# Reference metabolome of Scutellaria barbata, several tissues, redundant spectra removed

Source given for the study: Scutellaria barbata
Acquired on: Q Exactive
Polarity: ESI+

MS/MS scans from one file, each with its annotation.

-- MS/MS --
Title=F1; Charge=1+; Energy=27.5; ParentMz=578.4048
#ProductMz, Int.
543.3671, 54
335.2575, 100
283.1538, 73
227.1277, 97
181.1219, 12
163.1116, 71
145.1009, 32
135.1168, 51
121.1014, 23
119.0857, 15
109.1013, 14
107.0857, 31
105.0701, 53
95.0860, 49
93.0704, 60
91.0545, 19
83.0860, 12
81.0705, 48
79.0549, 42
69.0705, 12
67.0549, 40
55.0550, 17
C33H56NO7+; most likely C33H52O7 as [M+NH4]+. No structure assigned. Estimated probability 0.98.
Peaks:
m/z 543.3671 C33H51O6+ (H2O + NH3 lost)
m/z 335.2575 C21H35O3+
m/z 283.1538 C15H23O5+
m/z 227.1277 C12H19O4+
m/z 181.1219 C11H17O2+
m/z 163.1116 C11H15O+
m/z 145.1009 C11H13+
m/z 135.1168 C10H15+
m/z 121.1014 C9H13+
m/z 119.0857 C9H11+
m/z 109.1013 C8H13+
m/z 107.0857 C8H11+
m/z 105.0701 C8H9+
m/z 95.0860 C7H11+
m/z 93.0704 C7H9+
m/z 91.0545 C7H7+
m/z 83.0860 C6H11+
m/z 81.0705 C6H9+
m/z 79.0549 C6H7+
m/z 69.0705 C5H9+
m/z 67.0549 C5H7+
m/z 55.0550 C4H7+

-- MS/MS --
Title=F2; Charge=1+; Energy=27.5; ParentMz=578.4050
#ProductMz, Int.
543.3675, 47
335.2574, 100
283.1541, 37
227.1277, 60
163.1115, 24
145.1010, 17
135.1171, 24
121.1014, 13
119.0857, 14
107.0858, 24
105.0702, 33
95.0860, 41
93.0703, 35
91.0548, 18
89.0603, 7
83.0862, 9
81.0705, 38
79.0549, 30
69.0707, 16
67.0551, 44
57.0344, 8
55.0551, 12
C33H56NO7+; most likely C33H52O7 as [M+NH4]+. No structure assigned. Estimated probability 0.98.
Peaks:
m/z 543.3675 C33H51O6+ (H2O + NH3 lost)
m/z 335.2574 C21H35O3+
m/z 283.1541 C15H23O5+
m/z 227.1277 C12H19O4+
m/z 163.1115 C11H15O+
m/z 145.1010 C11H13+
m/z 135.1171 C10H15+
m/z 121.1014 C9H13+
m/z 119.0857 C9H11+
m/z 107.0858 C8H11+
m/z 105.0702 C8H9+
m/z 95.0860 C7H11+
m/z 93.0703 C7H9+
m/z 91.0548 C7H7+
m/z 83.0862 C6H11+
m/z 81.0705 C6H9+
m/z 79.0549 C6H7+
m/z 69.0707 C5H9+
m/z 67.0551 C5H7+
m/z 57.0344 C3H5O+
m/z 55.0551 C4H7+

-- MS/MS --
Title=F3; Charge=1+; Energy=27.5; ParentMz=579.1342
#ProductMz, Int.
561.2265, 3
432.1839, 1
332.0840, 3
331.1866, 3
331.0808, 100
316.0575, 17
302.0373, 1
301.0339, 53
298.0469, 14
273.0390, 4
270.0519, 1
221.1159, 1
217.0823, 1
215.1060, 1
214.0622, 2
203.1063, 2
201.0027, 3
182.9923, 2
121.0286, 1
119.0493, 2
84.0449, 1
C26H27O15+; most likely C26H26O15 as [M+H]+. No structure assigned. Estimated probability 0.99.
Peaks:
m/z 331.0808 C17H15O7+
m/z 316.0575 C16H12O7+•
m/z 301.0339 C15H9O7+
m/z 298.0469 C16H10O6+•

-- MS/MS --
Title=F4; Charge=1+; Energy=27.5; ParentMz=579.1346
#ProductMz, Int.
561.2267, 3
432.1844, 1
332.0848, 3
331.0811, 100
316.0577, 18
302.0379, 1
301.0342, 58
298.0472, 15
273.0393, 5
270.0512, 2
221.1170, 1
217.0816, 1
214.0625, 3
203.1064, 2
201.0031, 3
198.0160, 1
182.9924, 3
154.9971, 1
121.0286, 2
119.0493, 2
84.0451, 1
C26H27O15+; most likely C26H26O15 as [M+H]+. No structure assigned. Estimated probability 0.99.
Peaks:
m/z 331.0811 C17H15O7+
m/z 316.0577 C16H12O7+•
m/z 301.0342 C15H9O7+
m/z 298.0472 C16H10O6+•
m/z 273.0393 C14H9O6+

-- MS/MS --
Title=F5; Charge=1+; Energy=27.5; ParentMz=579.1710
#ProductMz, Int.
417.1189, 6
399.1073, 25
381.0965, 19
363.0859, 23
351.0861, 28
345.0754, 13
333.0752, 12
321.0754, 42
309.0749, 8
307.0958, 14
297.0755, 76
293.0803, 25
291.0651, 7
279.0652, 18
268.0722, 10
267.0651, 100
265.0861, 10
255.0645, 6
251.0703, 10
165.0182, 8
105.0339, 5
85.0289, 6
C27H31O14+; most likely C27H30O14 as [M+H]+. No structure assigned. Likely class: Flavonoids. Estimated probability 0.95.
Peaks:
m/z 417.1189 C21H21O9+ (C6H10O5 lost)
m/z 399.1073 C21H19O8+ (C6H12O6 lost)
m/z 381.0965 C21H17O7+ (C6H14O7 lost)
m/z 351.0861 C20H15O6+
m/z 321.0754 C19H13O5+
m/z 307.0958 C19H15O4+
m/z 297.0755 C17H13O5+
m/z 293.0803 C18H13O4+
m/z 291.0651 C18H11O4+
m/z 279.0652 C17H11O4+
m/z 267.0651 C16H11O4+
m/z 265.0861 C17H13O3+
m/z 251.0703 C16H11O3+
m/z 165.0182 C8H5O4+
m/z 105.0339 C7H5O+
m/z 85.0289 C4H5O2+

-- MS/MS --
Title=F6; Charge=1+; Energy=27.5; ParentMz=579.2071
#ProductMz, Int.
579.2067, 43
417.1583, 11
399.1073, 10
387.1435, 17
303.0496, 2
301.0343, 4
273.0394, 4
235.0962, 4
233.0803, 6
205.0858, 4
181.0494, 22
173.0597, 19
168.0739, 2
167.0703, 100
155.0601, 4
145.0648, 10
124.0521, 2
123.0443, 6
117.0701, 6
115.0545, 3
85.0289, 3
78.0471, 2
Composition C28H35O13+; not identified further. Likely class: Lignan glycosides. Estimated probability 1.00.
Candidates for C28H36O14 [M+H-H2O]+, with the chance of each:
COc1cc(C2OCC3(OC4OC(CO)C(O)C(O)C4O)C(c4cc(OC)c(O)c(OC)c4)OCC23)cc(OC)c1O, p=0.15
none of these, p=0.85
Peaks:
m/z 579.2067 precursor
m/z 399.1073 C21H19O8+ (C7H16O5 lost)
m/z 387.1435 C21H23O7+ (C7H12O6 lost)
m/z 273.0394 C14H9O6+
m/z 235.0962 C13H15O4+
m/z 233.0803 C13H13O4+
m/z 181.0494 C9H9O4+
m/z 173.0597 C11H9O2+
m/z 167.0703 C9H11O3+
m/z 145.0648 C10H9O+
m/z 123.0443 C7H7O2+
m/z 117.0701 C9H9+

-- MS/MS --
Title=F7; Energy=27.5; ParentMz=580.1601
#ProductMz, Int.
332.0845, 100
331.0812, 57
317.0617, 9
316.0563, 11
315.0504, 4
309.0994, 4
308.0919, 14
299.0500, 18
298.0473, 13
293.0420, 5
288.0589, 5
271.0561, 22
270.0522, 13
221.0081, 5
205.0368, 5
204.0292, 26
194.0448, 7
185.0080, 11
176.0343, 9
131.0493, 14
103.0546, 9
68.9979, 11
Unknown.

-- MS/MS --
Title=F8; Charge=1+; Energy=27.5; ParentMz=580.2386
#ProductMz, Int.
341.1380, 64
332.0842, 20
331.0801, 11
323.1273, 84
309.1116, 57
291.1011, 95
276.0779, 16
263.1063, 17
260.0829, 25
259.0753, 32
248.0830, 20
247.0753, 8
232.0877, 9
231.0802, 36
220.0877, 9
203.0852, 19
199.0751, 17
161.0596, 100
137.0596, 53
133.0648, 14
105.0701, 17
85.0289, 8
C28H38NO12+; most likely C28H34O12 as [M+NH4]+. No structure assigned. Estimated probability 0.99.
Peaks:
m/z 341.1380 C20H21O5+
m/z 323.1273 C20H19O4+
m/z 309.1116 C19H17O4+
m/z 291.1011 C19H15O3+
m/z 276.0779 C18H12O3+•
m/z 263.1063 C18H15O2+
m/z 260.0829 C18H12O2+•
m/z 259.0753 C18H11O2+
m/z 248.0830 C17H12O2+•
m/z 247.0753 C17H11O2+
m/z 231.0802 C17H11O+
m/z 203.0852 C16H11+
m/z 199.0751 C13H11O2+
m/z 161.0596 C10H9O2+
m/z 137.0596 C8H9O2+
m/z 133.0648 C9H9O+
m/z 105.0701 C8H9+
m/z 85.0289 C4H5O2+

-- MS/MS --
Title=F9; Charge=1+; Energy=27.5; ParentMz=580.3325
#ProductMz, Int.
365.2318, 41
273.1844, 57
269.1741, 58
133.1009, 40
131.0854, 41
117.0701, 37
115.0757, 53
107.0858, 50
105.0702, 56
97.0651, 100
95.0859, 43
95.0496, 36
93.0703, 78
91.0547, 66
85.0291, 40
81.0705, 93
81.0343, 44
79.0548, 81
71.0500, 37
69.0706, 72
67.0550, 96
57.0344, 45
Composition C27H50NO12+; not identified further. Estimated probability 0.97.
Peaks:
m/z 273.1844 C18H25O2+
m/z 133.1009 C10H13+
m/z 131.0854 C10H11+
m/z 117.0701 C9H9+
m/z 115.0757 C6H11O2+
m/z 107.0858 C8H11+
m/z 105.0702 C8H9+
m/z 97.0651 C6H9O+
m/z 95.0859 C7H11+
m/z 95.0496 C6H7O+
m/z 93.0703 C7H9+
m/z 91.0547 C7H7+
m/z 85.0291 C4H5O2+
m/z 81.0705 C6H9+
m/z 81.0343 C5H5O+
m/z 79.0548 C6H7+
m/z 71.0500 C4H7O+
m/z 69.0706 C5H9+
m/z 67.0550 C5H7+
m/z 57.0344 C3H5O+

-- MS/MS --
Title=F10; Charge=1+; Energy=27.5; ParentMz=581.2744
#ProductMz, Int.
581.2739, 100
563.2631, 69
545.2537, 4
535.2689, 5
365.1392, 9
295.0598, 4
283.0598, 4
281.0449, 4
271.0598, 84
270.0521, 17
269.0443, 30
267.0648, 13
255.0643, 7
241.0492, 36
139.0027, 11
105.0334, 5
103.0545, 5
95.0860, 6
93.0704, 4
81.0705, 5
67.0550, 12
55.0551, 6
Ion formula probably C33H41O9+. Estimated probability 0.65.
Peaks:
m/z 581.2739 precursor
m/z 563.2631 C33H39O8+ (H2O lost)
m/z 545.2537 C33H37O7+ (2 H2O lost)
m/z 535.2689 C32H39O7+ (CH2O2 lost)
m/z 365.1392 C22H21O5+
m/z 295.0598 C17H11O5+
m/z 283.0598 C16H11O5+
m/z 281.0449 C16H9O5+
m/z 271.0598 C15H11O5+
m/z 270.0521 C15H10O5+•
m/z 269.0443 C15H9O5+
m/z 267.0648 C16H11O4+
m/z 241.0492 C14H9O4+
m/z 105.0334 C7H5O+
m/z 103.0545 C8H7+
m/z 95.0860 C7H11+
m/z 93.0704 C7H9+
m/z 81.0705 C6H9+
m/z 67.0550 C5H7+
m/z 55.0551 C4H7+

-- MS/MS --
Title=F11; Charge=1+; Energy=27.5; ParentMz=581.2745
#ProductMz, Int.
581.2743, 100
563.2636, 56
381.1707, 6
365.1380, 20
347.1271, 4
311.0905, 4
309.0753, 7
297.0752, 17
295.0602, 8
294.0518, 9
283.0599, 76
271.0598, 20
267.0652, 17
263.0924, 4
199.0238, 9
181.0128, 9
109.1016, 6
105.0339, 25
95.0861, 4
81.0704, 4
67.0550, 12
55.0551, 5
Ion formula probably C33H41O9+. Estimated probability 0.84.
Peaks:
m/z 581.2743 precursor
m/z 563.2636 C33H39O8+ (H2O lost)
m/z 381.1707 C23H25O5+
m/z 365.1380 C22H21O5+
m/z 347.1271 C22H19O4+
m/z 309.0753 C18H13O5+
m/z 297.0752 C17H13O5+
m/z 295.0602 C17H11O5+
m/z 294.0518 C17H10O5+•
m/z 283.0599 C16H11O5+
m/z 271.0598 C15H11O5+
m/z 267.0652 C16H11O4+
m/z 263.0924 C14H15O5+
m/z 199.0238 C8H7O6+
m/z 181.0128 C8H5O5+
m/z 109.1016 C8H13+
m/z 105.0339 C7H5O+
m/z 95.0861 C7H11+
m/z 81.0704 C6H9+
m/z 67.0550 C5H7+
m/z 55.0551 C4H7+

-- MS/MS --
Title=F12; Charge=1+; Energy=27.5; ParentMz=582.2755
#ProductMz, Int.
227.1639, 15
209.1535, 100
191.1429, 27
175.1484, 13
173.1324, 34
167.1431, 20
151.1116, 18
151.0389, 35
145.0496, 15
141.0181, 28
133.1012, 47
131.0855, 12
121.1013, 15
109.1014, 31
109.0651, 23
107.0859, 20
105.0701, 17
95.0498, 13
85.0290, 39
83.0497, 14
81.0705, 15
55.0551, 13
C25H44NO14+; most likely C25H40O14 as [M+NH4]+. No structure assigned. Estimated probability 0.83.
Peaks:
m/z 227.1639 C13H23O3+
m/z 209.1535 C13H21O2+
m/z 191.1429 C13H19O+
m/z 175.1484 C13H19+
m/z 173.1324 C13H17+
m/z 167.1431 C11H19O+
m/z 151.1116 C10H15O+
m/z 151.0389 C8H7O3+
m/z 145.0496 C6H9O4+
m/z 141.0181 C6H5O4+
m/z 133.1012 C10H13+
m/z 131.0855 C10H11+
m/z 121.1013 C9H13+
m/z 109.1014 C8H13+
m/z 109.0651 C7H9O+
m/z 107.0859 C8H11+
m/z 105.0701 C8H9+
m/z 95.0498 C6H7O+
m/z 85.0290 C4H5O2+
m/z 83.0497 C5H7O+
m/z 81.0705 C6H9+
m/z 55.0551 C4H7+

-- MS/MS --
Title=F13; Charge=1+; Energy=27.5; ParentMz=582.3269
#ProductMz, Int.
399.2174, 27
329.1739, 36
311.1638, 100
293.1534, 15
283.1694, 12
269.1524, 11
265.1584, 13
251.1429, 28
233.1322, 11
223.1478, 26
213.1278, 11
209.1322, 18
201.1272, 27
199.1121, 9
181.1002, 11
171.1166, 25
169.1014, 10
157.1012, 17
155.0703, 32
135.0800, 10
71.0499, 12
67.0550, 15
C30H48NO10+; most likely C30H44O10 as [M+NH4]+. No structure assigned. Estimated probability 0.99.
Peaks:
m/z 311.1638 C20H23O3+
m/z 293.1534 C20H21O2+
m/z 283.1694 C19H23O2+
m/z 265.1584 C19H21O+
m/z 251.1429 C18H19O+
m/z 233.1322 C18H17+
m/z 223.1478 C17H19+
m/z 213.1278 C15H17O+
m/z 209.1322 C16H17+
m/z 201.1272 C14H17O+
m/z 199.1121 C14H15O+
m/z 171.1166 C13H15+
m/z 169.1014 C13H13+
m/z 157.1012 C12H13+
m/z 155.0703 C8H11O3+
m/z 135.0800 C9H11O+
m/z 71.0499 C4H7O+
m/z 67.0550 C5H7+

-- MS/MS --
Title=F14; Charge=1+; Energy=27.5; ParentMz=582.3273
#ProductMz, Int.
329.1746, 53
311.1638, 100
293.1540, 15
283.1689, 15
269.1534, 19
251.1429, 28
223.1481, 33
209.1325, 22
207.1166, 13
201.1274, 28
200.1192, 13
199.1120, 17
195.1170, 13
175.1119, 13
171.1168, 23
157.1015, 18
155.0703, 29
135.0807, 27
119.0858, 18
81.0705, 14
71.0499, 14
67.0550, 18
C30H48NO10+; most likely C30H44O10 as [M+NH4]+. No structure assigned. Estimated probability 0.99.
Peaks:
m/z 329.1746 C20H25O4+
m/z 311.1638 C20H23O3+
m/z 293.1540 C20H21O2+
m/z 283.1689 C19H23O2+
m/z 269.1534 C18H21O2+
m/z 251.1429 C18H19O+
m/z 223.1481 C17H19+
m/z 209.1325 C16H17+
m/z 207.1166 C16H15+
m/z 201.1274 C14H17O+
m/z 200.1192 C14H16O+•
m/z 199.1120 C14H15O+
m/z 195.1170 C15H15+
m/z 175.1119 C12H15O+
m/z 171.1168 C13H15+
m/z 157.1015 C12H13+
m/z 155.0703 C8H11O3+
m/z 135.0807 C9H11O+
m/z 119.0858 C9H11+
m/z 81.0705 C6H9+
m/z 71.0499 C4H7O+
m/z 67.0550 C5H7+

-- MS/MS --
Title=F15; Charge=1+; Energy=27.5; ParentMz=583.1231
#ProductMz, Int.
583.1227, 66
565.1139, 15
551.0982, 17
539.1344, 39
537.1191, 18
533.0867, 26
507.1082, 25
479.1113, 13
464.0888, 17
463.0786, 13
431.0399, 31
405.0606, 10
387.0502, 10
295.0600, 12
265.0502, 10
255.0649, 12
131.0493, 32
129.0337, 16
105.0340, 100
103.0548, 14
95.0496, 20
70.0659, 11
Best formula C32H22O11 as [M+H]+; not identified further.
Peaks:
m/z 583.1227 precursor
m/z 565.1139 C32H21O10+ (H2O lost)
m/z 551.0982 C31H19O10+ (CH4O lost)
m/z 539.1344 C31H23O9+ (CO2 lost)
m/z 537.1191 C31H21O9+ (CH2O2 lost)
m/z 533.0867 C31H17O9+ (CH6O2 lost)
m/z 507.1082 C30H19O8+ (C2H4O3 lost)
m/z 464.0888 C28H16O7+•
m/z 405.0606 C22H13O8+ (C10H10O3 lost)
m/z 295.0600 C17H11O5+
m/z 265.0502 C16H9O4+
m/z 255.0649 C15H11O4+
m/z 131.0493 C9H7O+
m/z 129.0337 C9H5O+
m/z 105.0340 C7H5O+
m/z 103.0548 C8H7+
m/z 95.0496 C6H7O+

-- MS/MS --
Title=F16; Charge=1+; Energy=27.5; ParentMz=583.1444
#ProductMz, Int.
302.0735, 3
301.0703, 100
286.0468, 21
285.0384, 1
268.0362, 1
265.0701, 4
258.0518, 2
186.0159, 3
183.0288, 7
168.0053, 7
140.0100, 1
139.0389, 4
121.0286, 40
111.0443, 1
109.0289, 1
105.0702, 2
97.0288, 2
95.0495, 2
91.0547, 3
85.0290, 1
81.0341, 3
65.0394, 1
Composition C29H27O13+; not identified further. Estimated probability 0.97.
Peaks:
m/z 301.0703 C16H13O6+
m/z 286.0468 C15H10O6+•
m/z 183.0288 C8H7O5+
m/z 139.0389 C7H7O3+
m/z 121.0286 C7H5O2+

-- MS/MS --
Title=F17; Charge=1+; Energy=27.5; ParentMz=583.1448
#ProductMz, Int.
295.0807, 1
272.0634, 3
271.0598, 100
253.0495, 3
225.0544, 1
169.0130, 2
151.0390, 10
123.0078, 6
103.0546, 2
Ion formula probably C29H27O13+. Estimated probability 0.87.
Peaks:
m/z 271.0598 C15H11O5+
m/z 151.0390 C8H7O3+

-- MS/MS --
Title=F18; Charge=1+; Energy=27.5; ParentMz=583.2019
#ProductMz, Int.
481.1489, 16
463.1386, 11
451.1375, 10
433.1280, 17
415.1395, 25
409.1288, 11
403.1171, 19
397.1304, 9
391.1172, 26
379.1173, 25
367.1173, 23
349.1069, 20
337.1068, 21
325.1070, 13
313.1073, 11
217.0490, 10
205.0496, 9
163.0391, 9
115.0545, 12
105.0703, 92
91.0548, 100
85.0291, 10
Level 2: 1-[2,4,6-Trihydroxy-3,5-bis(beta-D-glucopyranosyl)phenyl]-3-phenyl-1-propanone | C27H34O14 | [M+H]+ | C(O)C1OC(c2c(O)c(C(=O)CCc3ccccc3)c(O)c(C3OC(CO)C(O)C(O)C3O)c2O)C(O)C(O)C1O. (Phenylpropanoids and polyketides / Linear 1,3-diarylpropanoids).
Peaks:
m/z 481.1489 C26H25O9+ (CH10O5 lost)
m/z 463.1386 C26H23O8+ (CH12O6 lost)
m/z 433.1280 C25H21O7+ (C2H14O7 lost)
m/z 415.1395 C22H23O8+ (C5H12O6 lost)
m/z 403.1171 C24H19O6+ (C3H16O8 lost)
m/z 325.1070 C19H17O5+
m/z 313.1073 C18H17O5+
m/z 217.0490 C12H9O4+
m/z 205.0496 C11H9O4+
m/z 163.0391 C9H7O3+
m/z 115.0545 C9H7+
m/z 105.0703 C8H9+ from *CCc1ccccc1
m/z 91.0548 C7H7+ benzyl/tropylium

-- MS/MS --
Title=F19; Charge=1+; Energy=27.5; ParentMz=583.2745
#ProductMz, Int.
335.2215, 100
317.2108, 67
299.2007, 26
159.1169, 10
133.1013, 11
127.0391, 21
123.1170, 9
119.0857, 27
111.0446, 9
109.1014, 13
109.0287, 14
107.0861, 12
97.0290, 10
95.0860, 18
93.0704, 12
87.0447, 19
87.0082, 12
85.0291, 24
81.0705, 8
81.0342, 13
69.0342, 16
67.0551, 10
C29H43O12+; most likely C29H42O12 as [M+H]+. No structure assigned. Estimated probability 0.96.
Peaks:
m/z 335.2215 C20H31O4+
m/z 317.2108 C20H29O3+
m/z 299.2007 C20H27O2+
m/z 159.1169 C12H15+
m/z 133.1013 C10H13+
m/z 127.0391 C6H7O3+
m/z 123.1170 C9H15+
m/z 119.0857 C9H11+
m/z 111.0446 C6H7O2+
m/z 109.1014 C8H13+
m/z 109.0287 C6H5O2+
m/z 107.0861 C8H11+
m/z 97.0290 C5H5O2+
m/z 95.0860 C7H11+
m/z 93.0704 C7H9+
m/z 87.0447 C4H7O2+
m/z 87.0082 C3H3O3+
m/z 85.0291 C4H5O2+
m/z 81.0705 C6H9+
m/z 81.0342 C5H5O+
m/z 69.0342 C4H5O+
m/z 67.0551 C5H7+

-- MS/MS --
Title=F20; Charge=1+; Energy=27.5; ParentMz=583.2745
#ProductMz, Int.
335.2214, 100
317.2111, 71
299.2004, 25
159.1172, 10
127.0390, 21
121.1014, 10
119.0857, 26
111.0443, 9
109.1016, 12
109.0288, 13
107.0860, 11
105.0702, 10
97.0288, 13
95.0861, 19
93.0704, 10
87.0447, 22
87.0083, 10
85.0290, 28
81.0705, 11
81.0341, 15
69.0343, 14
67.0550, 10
C29H43O12+; most likely C29H42O12 as [M+H]+. No structure assigned. Estimated probability 0.96.
Peaks:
m/z 335.2214 C20H31O4+
m/z 317.2111 C20H29O3+
m/z 299.2004 C20H27O2+
m/z 159.1172 C12H15+
m/z 127.0390 C6H7O3+
m/z 121.1014 C9H13+
m/z 119.0857 C9H11+
m/z 111.0443 C6H7O2+
m/z 109.1016 C8H13+
m/z 109.0288 C6H5O2+
m/z 107.0860 C8H11+
m/z 105.0702 C8H9+
m/z 97.0288 C5H5O2+
m/z 95.0861 C7H11+
m/z 93.0704 C7H9+
m/z 87.0447 C4H7O2+
m/z 87.0083 C3H3O3+
m/z 85.0290 C4H5O2+
m/z 81.0705 C6H9+
m/z 81.0341 C5H5O+
m/z 69.0343 C4H5O+
m/z 67.0550 C5H7+

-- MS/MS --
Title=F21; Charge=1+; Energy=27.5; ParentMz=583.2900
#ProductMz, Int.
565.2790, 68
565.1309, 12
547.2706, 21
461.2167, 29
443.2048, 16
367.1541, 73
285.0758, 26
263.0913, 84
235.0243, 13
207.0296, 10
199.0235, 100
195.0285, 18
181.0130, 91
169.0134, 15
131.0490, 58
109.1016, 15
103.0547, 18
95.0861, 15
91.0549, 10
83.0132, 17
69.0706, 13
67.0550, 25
Ion formula probably C33H43O9+. Estimated probability 0.88.
Peaks:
m/z 565.2790 C33H41O8+ (H2O lost)
m/z 547.2706 C33H39O7+ (2 H2O lost)
m/z 461.2167 C25H33O8+ (C8H10O lost)
m/z 367.1541 C22H23O5+
m/z 285.0758 C16H13O5+
m/z 263.0913 C14H15O5+
m/z 235.0243 C11H7O6+
m/z 207.0296 C10H7O5+
m/z 199.0235 C8H7O6+
m/z 195.0285 C9H7O5+
m/z 181.0130 C8H5O5+
m/z 169.0134 C7H5O5+
m/z 131.0490 C9H7O+
m/z 109.1016 C8H13+
m/z 103.0547 C8H7+
m/z 95.0861 C7H11+
m/z 91.0549 C7H7+
m/z 83.0132 C4H3O2+
m/z 69.0706 C5H9+
m/z 67.0550 C5H7+

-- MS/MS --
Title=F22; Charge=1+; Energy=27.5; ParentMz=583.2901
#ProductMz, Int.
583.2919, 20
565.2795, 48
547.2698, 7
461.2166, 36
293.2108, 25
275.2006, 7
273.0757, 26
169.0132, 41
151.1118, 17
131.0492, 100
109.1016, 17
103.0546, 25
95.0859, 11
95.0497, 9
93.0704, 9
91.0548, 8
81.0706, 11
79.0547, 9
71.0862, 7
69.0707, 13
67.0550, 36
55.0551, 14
Composition C33H43O9+; not identified further. Estimated probability 0.96.
Peaks:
m/z 583.2919 precursor
m/z 565.2795 C33H41O8+ (H2O lost)
m/z 547.2698 C33H39O7+ (2 H2O lost)
m/z 461.2166 C25H33O8+ (C8H10O lost)
m/z 293.2108 C18H29O3+
m/z 275.2006 C18H27O2+
m/z 273.0757 C15H13O5+
m/z 169.0132 C7H5O5+
m/z 151.1118 C10H15O+
m/z 131.0492 C9H7O+
m/z 109.1016 C8H13+
m/z 103.0546 C8H7+
m/z 95.0859 C7H11+
m/z 95.0497 C6H7O+
m/z 93.0704 C7H9+
m/z 91.0548 C7H7+
m/z 81.0706 C6H9+
m/z 79.0547 C6H7+
m/z 71.0862 C5H11+
m/z 69.0707 C5H9+
m/z 67.0550 C5H7+
m/z 55.0551 C4H7+

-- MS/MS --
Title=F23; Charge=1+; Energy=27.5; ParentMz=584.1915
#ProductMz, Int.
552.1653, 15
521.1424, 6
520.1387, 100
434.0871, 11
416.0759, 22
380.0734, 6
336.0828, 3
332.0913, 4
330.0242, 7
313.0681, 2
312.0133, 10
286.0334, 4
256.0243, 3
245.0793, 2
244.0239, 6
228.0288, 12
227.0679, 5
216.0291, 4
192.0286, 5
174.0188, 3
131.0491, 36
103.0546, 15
C33H30NO9+; most likely C33H29NO9 as [M+H]+. No structure assigned. Estimated probability 0.92.
Peaks:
m/z 552.1653 C32H26NO8+ (CH4O lost)
m/z 520.1387 C31H22NO7+ (C2H8O2 lost)
m/z 434.0871 C23H16NO8+ (C10H14O lost)
m/z 416.0759 C23H14NO7+ (C10H16O2 lost)
m/z 332.0913 C20H14NO4+
m/z 330.0242 C15H8NO8+
m/z 192.0286 C9H6NO4+
m/z 131.0491 C9H7O+
m/z 103.0546 C8H7+

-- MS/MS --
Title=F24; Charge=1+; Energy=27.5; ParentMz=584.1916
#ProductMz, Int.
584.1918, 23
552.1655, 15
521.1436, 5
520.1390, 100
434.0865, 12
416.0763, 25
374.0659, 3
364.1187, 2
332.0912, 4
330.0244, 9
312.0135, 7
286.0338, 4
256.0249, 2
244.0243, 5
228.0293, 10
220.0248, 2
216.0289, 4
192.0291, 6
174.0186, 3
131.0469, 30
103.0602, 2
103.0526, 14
C33H30NO9+; most likely C33H29NO9 as [M+H]+. No structure assigned. Estimated probability 0.92.
Peaks:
m/z 584.1918 precursor
m/z 552.1655 C32H26NO8+ (CH4O lost)
m/z 520.1390 C31H22NO7+ (C2H8O2 lost)
m/z 434.0865 C23H16NO8+ (C10H14O lost)
m/z 416.0763 C23H14NO7+ (C10H16O2 lost)
m/z 332.0912 C20H14NO4+
m/z 330.0244 C15H8NO8+
m/z 192.0291 C9H6NO4+

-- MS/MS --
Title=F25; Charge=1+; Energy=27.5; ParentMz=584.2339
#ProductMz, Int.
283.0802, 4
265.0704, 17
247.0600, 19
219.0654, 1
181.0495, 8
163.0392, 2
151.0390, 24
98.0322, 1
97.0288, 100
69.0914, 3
C27H38NO13+; most likely C27H34O13 as [M+NH4]+. No structure assigned. Likely class: Tannins. Estimated probability 0.99.
Candidates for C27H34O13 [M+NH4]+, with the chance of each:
COc1cc(C(=O)OCC2(O)COC(OC3C(OCCc4ccccc4)OC(CO)C(O)C3O)C2O)ccc1O (in silico), p=0.11
COc1cc(C(=O)OCC2(O)COC(OCC3OC(OCCc4ccccc4)C(O)C(O)C3O)C2O)ccc1O (in silico), p=0.04
none of these, p=0.85
Peaks:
m/z 265.0704 C13H13O6+
m/z 247.0600 C13H11O5+
m/z 181.0495 C9H9O4+
m/z 151.0390 C8H7O3+
m/z 97.0288 C5H5O2+
